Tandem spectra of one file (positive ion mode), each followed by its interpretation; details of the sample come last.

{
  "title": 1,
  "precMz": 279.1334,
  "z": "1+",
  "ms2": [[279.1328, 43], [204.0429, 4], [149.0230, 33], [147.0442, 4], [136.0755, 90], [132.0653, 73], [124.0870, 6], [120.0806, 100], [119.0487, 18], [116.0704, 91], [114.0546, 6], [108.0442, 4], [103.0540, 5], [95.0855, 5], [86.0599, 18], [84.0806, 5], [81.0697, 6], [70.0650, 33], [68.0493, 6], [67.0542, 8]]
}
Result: Formula C14H18N2O4, ion [M+H]+. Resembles tyrosyl-proline (C(=O)(O)C1CCCN1C(=O)C(N)Cc1ccc(O)cc1) but not peak for peak; possibly an isomer. It comes off at 2.4 min.
Annotated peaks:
70.0650 C4H8N+
84.0806 C5H10N+
114.0546 C5H8NO2+
116.0704 C5H10NO2+
119.0487 C8H7O+
120.0806 C8H10N+
132.0653 C5H10NO3+
136.0755 C8H10NO+
147.0442 C9H7O2+
279.1328 C14H19N2O4+ (precursor)

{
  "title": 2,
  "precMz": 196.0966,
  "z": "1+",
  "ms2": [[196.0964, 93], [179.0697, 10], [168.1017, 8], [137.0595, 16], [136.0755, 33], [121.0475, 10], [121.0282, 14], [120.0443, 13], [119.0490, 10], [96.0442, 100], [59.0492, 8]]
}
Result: C10H14NO3+; most likely C10H13NO3 as [M+H]+. No structure assigned. It comes off at 2.4 min.
Annotated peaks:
59.0492 C3H7O+
96.0442 C5H6NO+
119.0490 C8H7O+
120.0443 C7H6NO+
121.0282 C7H5O2+
136.0755 C8H10NO+
137.0595 C8H9O2+
168.1017 C9H14NO2+
179.0697 C10H11O3+
196.0964 C10H14NO3+ (precursor)

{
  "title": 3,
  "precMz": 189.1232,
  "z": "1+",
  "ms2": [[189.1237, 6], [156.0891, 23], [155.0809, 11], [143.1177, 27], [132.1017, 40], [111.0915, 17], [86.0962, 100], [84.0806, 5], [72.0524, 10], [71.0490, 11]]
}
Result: C8H17N2O3+; most likely C8H16N2O3 as [M+H]+. No structure assigned. Likely class: Carboxylic acids and derivatives. It comes off at 2.4 min.
Annotated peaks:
71.0490 C4H7O+
84.0806 C5H10N+
86.0962 C5H12N+
111.0915 C6H11N2+
132.1017 C6H14NO2+
143.1177 C7H15N2O+
155.0809 C7H11N2O2+
189.1237 C8H17N2O3+ (precursor)
Candidates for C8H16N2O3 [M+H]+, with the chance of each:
15% Gly-Ile, CCC(C)C(NC(=O)CN)C(=O)O
12% Gly-Leu, CC(C)CC(NC(=O)CN)C(=O)O
73% something else

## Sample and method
Organism: Mus musculus
MS platform: Q Exactive
Study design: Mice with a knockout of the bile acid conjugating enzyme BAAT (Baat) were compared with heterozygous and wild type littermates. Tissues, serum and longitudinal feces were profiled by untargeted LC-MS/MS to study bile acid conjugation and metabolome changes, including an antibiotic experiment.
Extract: 70% methanol
Genotype: heterozygous Baat knockout
Material: feces
Project: BAAT knockout mouse metabolome
Tags: Mouse, bile acid, BAAT
